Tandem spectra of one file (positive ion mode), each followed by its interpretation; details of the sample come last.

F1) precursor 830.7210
{311.258, 2} C19H35O3+|{493.423, 2} C31H57O4+|{507.441, 12} C32H59O4+|{519.439, 3} C33H59O4+|{521.456, 2} C33H61O4+|{522.525, 5} C34H68NO2+|{531.440, 8} C34H59O4+|{533.456, 15} C34H61O4+|{535.471, 6} C34H63O4+|{540.538, 2}|{545.455, 7} C35H61O4+|{547.472, 9} C35H63O4+|{548.540, 6} C36H70NO2+|{559.471, 20} C36H63O4+|{561.487, 14} C36H65O4+|{566.554, 2}|{571.471, 2} C37H63O4+|{573.485, 8} C37H65O4+|{575.502, 6} C37H67O4+|{585.489, 2} C38H65O4+|{587.502, 7} C38H67O4+|{589.516, 2} C38H69O4+|{599.499, 4}|{601.520, 3} C39H69O4+|{795.684, 2} C52H91O5+ (loss of H2O + NH3)|{812.782, 8}|{813.696, 9} C52H93O6+ (loss of NH3)|{830.724, 100} C52H96NO6+ precursor
Call: Ion formula C52H96NO6+; adduct and structure open. Likely class: Glycerolipids. Estimated probability 0.97. RT = 591 s

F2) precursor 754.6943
{339.291, 1}|{340.291, 2}|{341.295, 1}|{453.396, 3}|{454.433, 3}|{455.434, 2}|{467.407, 5} C29H55O4+|{481.424, 40} C30H57O4+|{495.439, 26} C31H59O4+|{509.454, 35} C32H61O4+|{523.471, 13} C33H63O4+|{537.485, 22} C34H65O4+|{551.499, 11}|{565.520, 3} C36H69O4+|{579.527, 1}|{719.678, 13}|{737.692, 1}|{754.691, 100} C46H92NO6+ precursor
Call: Ion formula C46H92NO6+; adduct and structure open. Estimated probability 1.00. RT = 596 s

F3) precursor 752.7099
{339.289, 30} C21H39O3+|{453.429, 45} C29H57O3+|{717.673, 100} C47H89O4+ (loss of H2O + NH3)|{735.683, 6} C47H91O5+ (loss of NH3)|{752.712, 48} C47H94NO5+ precursor
Call: C47H94NO5+; most likely C47H90O5 as [M+NH4]+. No structure assigned. Estimated probability 1.00. RT = 598 s

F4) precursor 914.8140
{88.113, 17}|{259.205, 1}|{339.288, 4} C21H39O3+|{549.492, 1}|{575.505, 2} C37H67O4+|{577.518, 2}|{597.489, 1}|{601.517, 5} C39H69O4+|{603.535, 40} C39H71O4+|{605.550, 1}|{615.498, 5} C39H67O5+|{627.536, 3} C41H71O4+|{629.550, 2} C41H73O4+|{631.573, 1}|{731.584, 1}|{879.741, 3}|{897.756, 11}|{914.804, 100}
Call: Ion formula C58H108NO6+; adduct and structure open. Estimated probability 0.99. RT = 602 s

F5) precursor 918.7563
{311.239, 7}|{339.290, 12} C21H39O3+|{573.486, 95} C37H65O4+|{575.501, 7} C37H67O4+|{577.519, 31} C37H69O4+|{578.512, 6} C36H68NO4+|{579.527, 11}|{591.511, 7} C41H67O2+|{595.474, 13} C39H63O4+|{601.519, 33} C39H69O4+|{603.534, 82} C39H71O4+|{604.540, 15}|{605.546, 36}|{617.493, 4} C42H65O3+|{617.519, 7}|{618.518, 7}|{619.527, 100} C39H71O5+|{621.496, 6}|{623.500, 6} C41H67O4+|{627.532, 5} C41H71O4+|{631.553, 5}|{645.538, 5}|{647.513, 7}|{649.518, 58} C43H69O4+|{850.706, 4} C58H92NO3+ (loss of CH8O3)|{883.766, 20}|{901.726, 13} C59H97O6+ (loss of NH3)|{901.781, 43}
Call: C59H100NO6+; most likely C59H96O6 as [M+NH4]+. No structure assigned. Estimated probability 0.91. RT = 602 s

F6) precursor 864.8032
{59.063, 4}|{88.113, 100}|{197.078, 8}|{264.271, 4}|{522.460, 4}|{549.498, 5}|{550.490, 7}|{551.503, 98} C35H67O4+|{577.519, 40} C37H69O4+|{579.535, 32} C37H71O4+|{591.497, 10}|{612.605, 6}|{847.736, 10}|{847.783, 5}|{847.827, 5}
Call: Formula only (level 4): ion C54H106NO6+; adduct uncertain. RT = 607 s

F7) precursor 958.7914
{102.128, 1}|{264.271, 1}|{311.238, 1} C22H31O+|{325.274, 1} C20H37O3+|{339.291, 1}|{603.536, 1} C39H71O4+|{612.604, 3}|{613.516, 12} C40H69O4+|{621.486, 1} C41H65O4+|{623.504, 1} C41H67O4+|{635.504, 5} C42H67O4+|{637.520, 1} C42H69O4+|{649.519, 4} C43H69O4+|{659.503, 1} C44H67O4+|{671.503, 1} C45H67O4+|{673.518, 2} C45H69O4+|{940.848, 12}|{941.760, 3} C62H101O6+ (loss of NH3)|{958.790, 100} C62H104NO6+ precursor
Call: Ion formula C62H104NO6+; adduct and structure open. Estimated probability 0.98. RT = 610 s

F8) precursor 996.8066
{271.240, 1} C20H31+|{311.238, 1}|{339.286, 1}|{363.286, 1}|{385.272, 1} C25H37O3+|{603.535, 1}|{647.508, 1}|{649.517, 10} C43H69O4+|{651.533, 15} C43H71O4+|{673.518, 10} C45H69O4+|{697.518, 3} C47H69O4+|{979.775, 5} C65H103O6+ (loss of NH3)|{996.803, 100} C65H106NO6+ precursor
Call: Lipid: TG 62:12 (C65H102O6, [M+NH4]+). RT = 610 s

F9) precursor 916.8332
{88.113, 29}|{264.270, 1}|{577.516, 4} C37H69O4+|{603.534, 29} C39H71O4+|{604.534, 1}|{605.549, 10} C39H73O4+|{612.610, 1}|{615.501, 1}|{616.500, 2}|{617.510, 7}|{629.540, 1}|{631.569, 1}|{881.758, 2}|{899.764, 9}|{913.900, 1}|{916.823, 100} C58H110NO6+ precursor
Call: Formula only (level 4): ion C58H110NO6+; adduct uncertain. RT = 612 s

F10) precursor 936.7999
{299.246, 1}|{339.289, 2} C21H39O3+|{561.490, 1}|{563.502, 7} C36H67O4+|{573.487, 1} C37H65O4+|{589.518, 2} C38H69O4+|{591.535, 3} C38H71O4+|{599.505, 1} C39H67O4+|{601.521, 2}|{603.534, 8} C39H71O4+|{611.507, 1}|{613.517, 3} C40H69O4+|{615.533, 2} C40H71O4+|{625.519, 1} C41H69O4+|{627.535, 2} C41H71O4+|{637.518, 11} C42H69O4+|{639.534, 2} C42H71O4+|{641.556, 1}|{649.533, 1}|{651.533, 2} C43H71O4+|{663.536, 1} C44H71O4+|{665.554, 2}|{677.552, 2} C45H73O4+|{854.741, 1} C58H96NO3+ (loss of C2H10O3)|{878.725, 1} C56H96NO6+ (loss of C4H10)|{918.866, 2}|{919.775, 11} C60H103O6+ (loss of NH3)|{936.802, 100} C60H106NO6+ precursor
Call: [M+NH4]+ of TG 57:7, C60H102O6 (rule-based lipid annotation). RT = 617 s

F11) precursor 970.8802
{587.505, 1} C38H67O4+|{589.519, 1} C38H69O4+|{591.533, 3} C38H71O4+|{601.518, 1} C39H69O4+|{603.536, 2} C39H71O4+|{605.548, 3} C39H73O4+|{615.531, 3} C40H71O4+|{617.549, 2} C40H73O4+|{619.564, 7} C40H75O4+|{629.550, 2} C41H73O4+|{631.566, 1} C41H75O4+|{633.580, 4} C41H77O4+|{643.562, 5}|{645.579, 4} C42H77O4+|{647.594, 4} C42H79O4+|{655.562, 4} C43H75O4+|{657.579, 3} C43H77O4+|{659.596, 2} C43H79O4+|{669.580, 5} C44H77O4+|{671.596, 16} C44H79O4+|{673.610, 4} C44H81O4+|{683.596, 5} C45H79O4+|{685.608, 3}|{697.608, 3} C46H81O4+|{699.629, 2} C46H83O4+|{935.841, 2} C62H111O5+ (loss of H2O + NH3)|{953.854, 10} C62H113O6+ (loss of NH3)|{970.878, 100} C62H116NO6+ precursor
Call: Lipid: TG 59:4 (C62H112O6, [M+NH4]+). RT = 661 s

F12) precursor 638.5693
{181.158, 4}|{265.251, 4}|{271.205, 2}|{311.283, 4}|{339.291, 100} C24H37N+•|{509.193, 11}|{603.539, 97}|{621.311, 23}|{621.339, 5}|{621.556, 24}|{638.566, 69} C39H76NO5+ precursor
Call: The ion is best explained as C39H76NO5+. RT = 708 s

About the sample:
Method: positive mode QTOF lipidomics
Run type: pooled QC
Project: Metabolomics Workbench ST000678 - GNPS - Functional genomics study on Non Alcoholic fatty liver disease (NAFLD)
